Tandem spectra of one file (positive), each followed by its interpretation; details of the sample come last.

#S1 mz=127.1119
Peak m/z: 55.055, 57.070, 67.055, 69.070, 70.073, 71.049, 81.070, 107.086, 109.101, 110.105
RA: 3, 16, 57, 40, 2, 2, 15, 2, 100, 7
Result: Composition C8H15O+; not identified further. RT 8.4 min.
Annotated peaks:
  57.070: C4H9+ (C4H6O lost)
  67.055: C5H7+ (C3H8O lost)
  69.070: C5H9+ (C3H6O lost)
  81.070: C6H9+ (C2H6O lost)
  109.101: C8H13+ (H2O lost)
Candidates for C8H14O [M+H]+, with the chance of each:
  sulcatone, CC(=O)CCC=C(C)C 0.16
  5-Octen-2-one, CCC=CCCC(C)=O 0.05
  5-Methyl-5-hepten-2-one, CC=C(C)CCC(C)=O 0.05
  something else 0.74

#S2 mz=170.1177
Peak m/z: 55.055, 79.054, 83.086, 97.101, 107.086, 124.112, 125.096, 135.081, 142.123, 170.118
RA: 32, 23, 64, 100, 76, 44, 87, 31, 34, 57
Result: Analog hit: Azelaic acid | O=C(O)CCCCCCCC(=O)O | [M+H-H2O]+ | delta -0.9840 | +HN -O. (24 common, 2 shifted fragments) Ion formula C9H16NO2+. Treat the relationship as a lead only. RT 8.2 min.
Annotated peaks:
  55.055: C4H7+
  79.054: C6H7+ (C3H9NO2 lost)
  83.086: C6H11+ (C3H5NO2 lost)
  97.101: C7H13+ (C2H3NO2 lost)
  107.086: C8H11+ (CH5NO2 lost)
  124.112: C8H14N+ (CH2O2 lost)
  125.096: C8H13O+ (CH3NO lost)
  135.081: C9H11O+ (H2O + NH3 lost)
  170.118: C9H16NO2+ (precursor)

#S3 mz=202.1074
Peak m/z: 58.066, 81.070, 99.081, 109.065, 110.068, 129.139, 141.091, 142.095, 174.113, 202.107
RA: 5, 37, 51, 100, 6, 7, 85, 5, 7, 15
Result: Composition C9H16NO4+; not identified further. RT 8.1 min.
Annotated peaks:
  58.066: C3H8N+
  81.070: C6H9+
  99.081: C6H11O+
  109.065: C7H9O+ (C2H7NO3 lost)
  141.091: C8H13O2+ (CH3NO2 lost)
  174.113: C8H16NO3+ (CO lost)
  202.107: C9H16NO4+ (precursor)

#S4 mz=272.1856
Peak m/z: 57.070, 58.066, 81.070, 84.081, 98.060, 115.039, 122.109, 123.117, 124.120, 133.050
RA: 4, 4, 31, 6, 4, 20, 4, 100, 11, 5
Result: Composition C14H26NO4+; not identified further. RT 9.3 min.
Annotated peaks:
  81.070: C6H9+
  84.081: C5H10N+
  115.039: C5H7O3+
  123.117: C9H15+
  133.050: C5H9O4+

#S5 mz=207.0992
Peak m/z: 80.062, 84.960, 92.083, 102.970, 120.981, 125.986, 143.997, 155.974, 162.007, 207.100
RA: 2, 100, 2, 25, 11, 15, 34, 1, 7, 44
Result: Not annotated. RT 9.1 min.

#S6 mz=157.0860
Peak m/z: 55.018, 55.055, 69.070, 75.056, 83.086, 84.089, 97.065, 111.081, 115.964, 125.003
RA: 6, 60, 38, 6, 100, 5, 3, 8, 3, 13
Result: Composition C8H13O3+; not identified further. RT 8.6 min.
Annotated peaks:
  55.018: C3H3O+
  55.055: C4H7+
  69.070: C5H9+ (C3H4O3 lost)
  83.086: C6H11+ (C2H2O3 lost)
  111.081: C7H11O+ (CH2O2 lost)

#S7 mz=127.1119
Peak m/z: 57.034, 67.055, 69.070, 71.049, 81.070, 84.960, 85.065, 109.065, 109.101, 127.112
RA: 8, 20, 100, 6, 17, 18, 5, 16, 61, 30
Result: Ion C8H15O+, likely [M+H]+ of C8H14O; structure open. RT 9.0 min.
Annotated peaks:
  57.034: C3H5O+ (C5H10 lost)
  67.055: C5H7+ (C3H8O lost)
  69.070: C5H9+ (C3H6O lost)
  71.049: C4H7O+ (C4H8 lost)
  81.070: C6H9+ (C2H6O lost)
  85.065: C5H9O+ (C3H6 lost)
  109.101: C8H13+ (H2O lost)
  127.112: C8H15O+ (precursor)

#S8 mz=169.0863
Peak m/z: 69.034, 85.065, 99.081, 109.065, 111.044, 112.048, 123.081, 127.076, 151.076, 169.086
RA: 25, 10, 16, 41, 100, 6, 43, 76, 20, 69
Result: Composition C9H13O3+; not identified further. RT 8.1 min.
Annotated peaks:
  69.034: C4H5O+
  85.065: C5H9O+ (C4H4O2 lost)
  99.081: C6H11O+ (C3H2O2 lost)
  109.065: C7H9O+ (C2H4O2 lost)
  111.044: C6H7O2+ (C3H6O lost)
  123.081: C8H11O+ (CH2O2 lost)
  127.076: C7H11O2+ (C2H2O lost)
  151.076: C9H11O2+ (H2O lost)
  169.086: C9H13O3+ (precursor)
Candidates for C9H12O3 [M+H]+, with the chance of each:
  3-methyl-2-(3-oxobutyl)-2H-furan-5-one, CC(=O)CCC1OC(=O)C=C1C 0.17
  Epoxyoxophorone, CC1(C)CC(=O)C2OC2(C)C1=O 0.04
  2-(3-oxobutyl)cyclopentane-1,3-dione, CC(=O)CCC1C(=O)CCC1=O 0.03
  CC(=O)CCC1=C(C)COC1=O (in silico) 0.03
  something else 0.73

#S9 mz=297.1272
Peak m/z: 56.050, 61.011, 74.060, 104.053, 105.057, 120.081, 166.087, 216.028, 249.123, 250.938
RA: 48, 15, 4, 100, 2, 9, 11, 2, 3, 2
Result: [M+H]+ of H-Met-Phe-OH (C14H20N2O3S); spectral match. C(c1ccccc1)C(NC(=O)C(N)CCSC)C(=O)O. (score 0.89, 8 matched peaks). RT 8.4 min.
Annotated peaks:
  56.050: C3H6N+
  61.011: C2H5S+
  74.060: C3H8NO+
  104.053: C4H10NS+
  120.081: C8H10N+ phenylalanine immonium
  166.087: C9H12NO2+
  249.123: C13H17N2O3+ (CH4S lost)

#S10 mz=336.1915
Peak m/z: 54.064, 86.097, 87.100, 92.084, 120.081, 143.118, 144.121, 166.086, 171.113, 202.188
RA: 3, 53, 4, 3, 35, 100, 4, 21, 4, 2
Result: Ion C17H26N3O4+, likely [M+H]+ of C17H25N3O4; structure open. RT 9.0 min.
Annotated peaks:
  86.097: C5H12N+
  120.081: C8H10N+
  143.118: C7H15N2O+
  166.086: C9H12NO2+
Candidates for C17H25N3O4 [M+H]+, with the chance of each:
  Gly-Leu-Phe, CC(C)CC(NC(=O)CN)C(=O)NC(Cc1ccccc1)C(=O)O 0.20
  Leu-Gly-Phe, CC(C)CC(N)C(=O)NCC(=O)NC(Cc1ccccc1)C(=O)O 0.05
  Val-Ala-Phe, CC(NC(=O)C(N)C(C)C)C(=O)NC(Cc1ccccc1)C(=O)O 0.04
  something else 0.71

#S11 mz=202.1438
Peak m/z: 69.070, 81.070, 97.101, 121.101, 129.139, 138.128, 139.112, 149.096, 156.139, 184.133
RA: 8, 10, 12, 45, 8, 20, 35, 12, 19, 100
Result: Composition C10H20NO3+; not identified further. RT 8.9 min.
Annotated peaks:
  69.070: C5H9+
  81.070: C6H9+
  97.101: C7H13+
  121.101: C9H13+ (CH7NO3 lost)
  138.128: C9H16N+ (CH2O2 + H2O lost)
  139.112: C9H15O+ (CH5NO2 lost)
  149.096: C10H13O+ (2 H2O + NH3 lost)
  156.139: C9H18NO+ (CH2O2 lost)
  184.133: C10H18NO2+ (H2O lost)

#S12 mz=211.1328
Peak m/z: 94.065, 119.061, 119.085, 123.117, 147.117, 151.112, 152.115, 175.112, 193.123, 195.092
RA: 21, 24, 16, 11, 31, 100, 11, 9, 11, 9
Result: Ion C12H19O3+, likely [M+H]+ of C12H18O3; structure open. RT 8.9 min.
Annotated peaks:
  119.085: C9H11+ (C3H8O3 lost)
  123.117: C9H15+ (C3H4O3 lost)
  147.117: C11H15+ (CH2O2 + H2O lost)
  151.112: C10H15O+ (C2H4O2 lost)
  175.112: C12H15O+ (2 H2O lost)
  193.123: C12H17O2+ (H2O lost)
Candidates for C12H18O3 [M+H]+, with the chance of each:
  Jasmonic acid, CCC=CCC1C(=O)CCC1CC(=O)O 0.23
  9-ethyl-6,12-dioxatricyclo[7.2.1.01,7]dodecan-5-one, CCC12CCC3(CCCC(=O)OC3C1)O2 0.09
  4a,7,7-trimethyl-4,6,8,8a-tetrahydro-3H-chromene-2,5-dione, CC1(C)CC(=O)C2(C)CCC(=O)OC2C1 0.04
  2,5'-dimethyl-5'-vinylhexahydro-2,2'-bifuran-5(2h)-one, C=CC1(C)CCC(C2(C)CCC(=O)O2)O1 0.03
  something else 0.61

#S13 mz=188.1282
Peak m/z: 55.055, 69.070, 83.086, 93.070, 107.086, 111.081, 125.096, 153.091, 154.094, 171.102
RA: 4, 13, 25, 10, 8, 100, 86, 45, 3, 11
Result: Composition C9H18NO3+; not identified further. RT 8.8 min.
Annotated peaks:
  55.055: C4H7+
  69.070: C5H9+
  83.086: C6H11+
  93.070: C7H9+ (C2H9NO3 lost)
  107.086: C8H11+ (CH7NO3 lost)
  111.081: C7H11O+ (C2H7NO2 lost)
  125.096: C8H13O+ (CH5NO2 lost)
  153.091: C9H13O2+ (H2O + NH3 lost)
  171.102: C9H15O3+ (NH3 lost)

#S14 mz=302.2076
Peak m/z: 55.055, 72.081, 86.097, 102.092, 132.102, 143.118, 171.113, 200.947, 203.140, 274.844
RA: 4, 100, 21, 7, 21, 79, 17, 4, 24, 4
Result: Ion C14H28N3O4+, likely [M+H]+ of C14H27N3O4; structure open. RT 7.9 min.
Annotated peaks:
  72.081: C4H10N+
  86.097: C5H12N+
  102.092: C5H12NO+
  132.102: C6H14NO2+
  143.118: C7H15N2O+
  171.113: C8H15N2O2+
  203.140: C9H19N2O3+ (C5H9NO lost)
Candidates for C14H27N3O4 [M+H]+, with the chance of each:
  Ala-Val-Ile, CCC(C)C(NC(=O)C(NC(=O)C(C)N)C(C)C)C(=O)O 0.17
  Ala-Val-Leu, CC(C)CC(NC(=O)C(NC(=O)C(C)N)C(C)C)C(=O)O 0.12
  something else 0.71

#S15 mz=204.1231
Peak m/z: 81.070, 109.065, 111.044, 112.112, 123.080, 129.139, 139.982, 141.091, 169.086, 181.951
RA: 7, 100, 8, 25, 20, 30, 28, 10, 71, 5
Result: Composition C9H18NO4+; not identified further. RT 7.9 min.
Annotated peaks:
  81.070: C6H9+
  109.065: C7H9O+ (C2H9NO3 lost)
  111.044: C6H7O2+ (C3H11NO2 lost)
  123.080: C8H11O+ (CH7NO3 lost)
  141.091: C8H13O2+ (CH5NO2 lost)
  169.086: C9H13O3+ (H2O + NH3 lost)

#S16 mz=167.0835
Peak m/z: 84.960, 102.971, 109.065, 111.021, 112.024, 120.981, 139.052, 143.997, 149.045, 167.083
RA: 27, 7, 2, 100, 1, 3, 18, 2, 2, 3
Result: Ion C6H16O3P+, likely [M+H]+ of C6H15O3P; structure open. RT 8.7 min.
Annotated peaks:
  111.021: C2H8O3P+ (C4H8 lost)
  139.052: C4H12O3P+ (C2H4 lost)
  167.083: C6H16O3P+ (precursor)
Candidates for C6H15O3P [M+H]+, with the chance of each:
  1-[ethoxy(ethyl)phosphoryl]oxyethane, CCOP(=O)(CC)OCC 0.43
  Triethylphosphite, CCOP(OCC)OCC 0.10
  2-diethoxyphosphanylethanol, CCOP(CCO)OCC 0.03
  something else 0.44

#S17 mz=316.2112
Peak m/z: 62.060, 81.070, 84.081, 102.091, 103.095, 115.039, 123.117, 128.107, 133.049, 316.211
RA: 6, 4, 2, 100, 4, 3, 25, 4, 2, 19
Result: Ion C16H30NO5+, likely [M+H]+ of C16H29NO5; structure open. Likely class: Fatty Acyls. RT 8.1 min.
Annotated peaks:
  62.060: C2H8NO+
  102.091: C5H12NO+
  123.117: C9H15+
  316.211: C16H30NO5+ (precursor)
Candidates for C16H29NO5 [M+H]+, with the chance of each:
  COC(=O)CCC(=O)OCCN1C(C)(C)CC(O)CC1(C)C 0.11
  CC1(C)CC(OC(=O)CCCC(=O)O)CC(C)(C)N1CCO (in silico) 0.03
  COC(=O)CCC(=O)OC1CC(C)(C)N(CCO)C(C)(C)C1 (in silico) 0.03
  something else 0.83

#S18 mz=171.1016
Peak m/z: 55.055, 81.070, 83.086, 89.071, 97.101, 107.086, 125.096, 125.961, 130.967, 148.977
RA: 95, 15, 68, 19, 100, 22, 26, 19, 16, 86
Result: Composition C9H15O3+; not identified further. Likely class: Lactones. RT 9.2 min.
Annotated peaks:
  55.055: C4H7+
  81.070: C6H9+ (C3H6O3 lost)
  83.086: C6H11+ (C3H4O3 lost)
  97.101: C7H13+ (C2H2O3 lost)
  107.086: C8H11+ (CH2O2 + H2O lost)
  125.096: C8H13O+ (CH2O2 lost)

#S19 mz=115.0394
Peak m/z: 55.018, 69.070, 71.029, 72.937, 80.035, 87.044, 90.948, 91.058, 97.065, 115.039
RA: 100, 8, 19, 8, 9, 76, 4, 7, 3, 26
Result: Composition C5H7O3+; not identified further. RT 8.1 min.
Annotated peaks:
  55.018: C3H3O+ (C2H4O2 lost)
  87.044: C4H7O2+ (CO lost)
  115.039: C5H7O3+ (precursor)
Candidates, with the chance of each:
  Glutaric acid, O=C(O)CCCC(=O)O as [M+H-H2O]+ 0.21
  glutaric anhydride, O=C1CCCC(=O)O1 as [M+H]+ 0.16
  something else 0.63

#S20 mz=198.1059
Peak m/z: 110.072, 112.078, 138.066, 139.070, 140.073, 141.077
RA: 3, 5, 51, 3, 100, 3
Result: Unassigned. RT 7.9 min.

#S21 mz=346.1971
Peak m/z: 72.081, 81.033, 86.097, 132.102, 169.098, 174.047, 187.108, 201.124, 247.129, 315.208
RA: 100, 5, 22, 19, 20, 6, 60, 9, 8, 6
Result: Ion C15H28N3O6+, likely [M+H]+ of C15H27N3O6; structure open. Likely class: Polypeptides. RT 7.9 min.
Annotated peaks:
  72.081: C4H10N+
  81.033: C5H5O+
  86.097: C5H12N+
  132.102: C6H14NO2+
  169.098: C8H13N2O2+
  187.108: C8H15N2O3+
  201.124: C9H17N2O3+
  247.129: C10H19N2O5+ (C5H9NO lost)
Candidates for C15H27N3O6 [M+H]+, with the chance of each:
  Val-Asp-Ile, CCC(C)C(NC(=O)C(CC(=O)O)NC(=O)C(N)C(C)C)C(=O)O 0.09
  Val-Asp-Leu, CC(C)CC(NC(=O)C(CC(=O)O)NC(=O)C(N)C(C)C)C(=O)O 0.07
  something else 0.84

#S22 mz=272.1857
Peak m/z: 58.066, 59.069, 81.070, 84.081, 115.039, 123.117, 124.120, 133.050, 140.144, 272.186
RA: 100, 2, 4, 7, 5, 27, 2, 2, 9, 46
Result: Ion C14H26NO4+, likely [M+H]+ of C14H25NO4; structure open. RT 8.2 min.
Annotated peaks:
  58.066: C3H8N+
  84.081: C5H10N+
  115.039: C5H7O3+
  123.117: C9H15+
  140.144: C9H18N+
  272.186: C14H26NO4+ (precursor)
Candidates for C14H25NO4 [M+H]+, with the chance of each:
  COC(=O)CCC(=O)OC1CC(C)(C)NC(C)(C)C1 0.25
  CC1(C)CC(OC(=O)CCCC(=O)O)CC(C)(C)N1 0.23
  CC(CC(=O)OC1CC(C)(C)NC(C)(C)C1)C(=O)O 0.04
  something else 0.48

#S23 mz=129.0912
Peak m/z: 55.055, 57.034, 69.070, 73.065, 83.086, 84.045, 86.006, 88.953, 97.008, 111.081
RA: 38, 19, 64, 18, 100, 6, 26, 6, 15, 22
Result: Ion C7H13O2+, likely [M+H]+ of C7H12O2; structure open. RT 8.2 min.
Annotated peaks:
  55.055: C4H7+ (C3H6O2 lost)
  57.034: C3H5O+ (C4H8O lost)
  69.070: C5H9+ (C2H4O2 lost)
  73.065: C4H9O+ (C3H4O lost)
  83.086: C6H11+ (CH2O2 lost)
  111.081: C7H11O+ (H2O lost)

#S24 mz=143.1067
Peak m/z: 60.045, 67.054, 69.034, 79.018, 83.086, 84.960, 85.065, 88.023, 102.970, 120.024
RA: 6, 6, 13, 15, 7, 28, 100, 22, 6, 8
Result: Composition C8H15O2+; not identified further. RT 8.6 min.
Annotated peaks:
  67.054: C5H7+ (C3H8O2 lost)
  69.034: C4H5O+ (C4H10O lost)
  83.086: C6H11+ (C2H4O2 lost)
  85.065: C5H9O+ (C3H6O lost)
Candidates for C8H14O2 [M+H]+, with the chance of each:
  6-Methylheptan-2,4-dione, CC(=O)CC(=O)CC(C)C 0.07
  4-methylheptane-2,6-dione, CC(=O)CC(C)CC(C)=O 0.04
  something else 0.89

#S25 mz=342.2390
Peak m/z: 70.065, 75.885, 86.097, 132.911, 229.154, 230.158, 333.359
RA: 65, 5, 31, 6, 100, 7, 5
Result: diprotin A, CCC(C)C(N)C(=O)N1CCCC1C(=O)NC(C(=O)O)C(C)CC or a close isomer (C17H31N3O4, [M+H]+). Likely class: Carboxylic acids and derivatives. RT 8.3 min.
Annotated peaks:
  70.065: C4H8N+
  86.097: C5H12N+
  229.154: C11H21N2O3+
Candidates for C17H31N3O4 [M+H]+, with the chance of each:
  diprotin A, CCC(C)C(N)C(=O)N1CCCC1C(=O)NC(C(=O)O)C(C)CC 0.15
  Leu-Pro-Ile, CCC(C)C(NC(=O)C1CCCN1C(=O)C(N)CC(C)C)C(=O)O 0.04
  Ile-Pro-Leu, CCC(C)C(N)C(=O)N1CCCC1C(=O)NC(CC(C)C)C(=O)O 0.04
  something else 0.77

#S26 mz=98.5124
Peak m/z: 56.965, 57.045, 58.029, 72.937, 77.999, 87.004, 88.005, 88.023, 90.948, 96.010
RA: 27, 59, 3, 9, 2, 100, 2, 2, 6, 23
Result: Not annotated. RT 8.7 min.

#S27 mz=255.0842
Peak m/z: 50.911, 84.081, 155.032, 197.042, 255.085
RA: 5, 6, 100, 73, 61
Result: Composition C10H16NaO6+; not identified further. RT 8.0 min.
Annotated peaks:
  155.032: C5H8NaO4+
  197.042: C7H10NaO5+ (C3H6O lost)
  255.085: C10H16NaO6+ (precursor)
Candidates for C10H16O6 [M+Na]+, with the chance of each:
  (1-ethoxy-1-oxopropan-2-yl) 2-acetyloxypropanoate, CCOC(=O)C(C)OC(=O)C(C)OC(C)=O 0.11
  CC(=O)OCC1OC2OC(C)(C)OC2C1O 0.07
  CC(=O)OCC(O)C1OC(C)(C)OC1C=O 0.07
  something else 0.75

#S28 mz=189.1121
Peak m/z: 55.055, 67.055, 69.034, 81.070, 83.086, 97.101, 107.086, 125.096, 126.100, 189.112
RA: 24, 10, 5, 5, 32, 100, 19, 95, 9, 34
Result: Putatively Azelaic acid (C9H16O4, [M+H]+): O=C(O)CCCCCCCC(=O)O. (Lipids and lipid-like molecules > Fatty Acyls). RT 9.3 min.
Annotated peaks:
  55.055: C4H7+
  67.055: C5H7+
  69.034: C4H5O+
  81.070: C6H9+
  83.086: C6H11+
  97.101: C7H13+ (C2H4O4 lost)
  107.086: C8H11+ (CH6O4 lost)
  125.096: C8H13O+ (CH2O2 + H2O lost)
  189.112: C9H17O4+ (precursor)

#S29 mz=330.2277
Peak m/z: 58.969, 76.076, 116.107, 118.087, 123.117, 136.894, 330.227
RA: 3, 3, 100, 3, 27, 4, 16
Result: Ion C17H32NO5+, likely [M+H]+ of C17H31NO5; structure open. Likely class: Fatty Acyls. RT 8.7 min.
Annotated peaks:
  116.107: C6H14NO+
  123.117: C9H15+
  330.227: C17H32NO5+ (precursor)
Candidates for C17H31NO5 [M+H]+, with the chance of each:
  COCCN1C(C)(C)CC(OC(=O)CCCC(=O)O)CC1(C)C (in silico) 0.09
  COCCN1C(C)(C)CC(OC(=O)CCC(=O)OC)CC1(C)C (in silico) 0.06
  something else 0.85

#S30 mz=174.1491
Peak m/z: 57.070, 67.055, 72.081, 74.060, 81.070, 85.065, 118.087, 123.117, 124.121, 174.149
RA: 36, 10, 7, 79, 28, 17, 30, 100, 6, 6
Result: C9H19NO2, [M+H]+: CC1(C)CC(O)CC(C)(C)N1O or an isomer (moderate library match). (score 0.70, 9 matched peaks). RT 8.1 min.
Annotated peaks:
  57.070: C4H9+
  67.055: C5H7+
  72.081: C4H10N+
  74.060: C3H8NO+
  81.070: C6H9+ (C3H11NO2 lost)
  85.065: C5H9O+ (C4H11NO lost)
  118.087: C5H12NO2+ (C4H8 lost)
  174.149: C9H20NO2+ (precursor)

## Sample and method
Run type: pooled QC
Method: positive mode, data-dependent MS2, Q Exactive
Project: Metabolomics Workbench ST000288 - GNPS - Metabolomic profiling of AML Cell Lines
Accession: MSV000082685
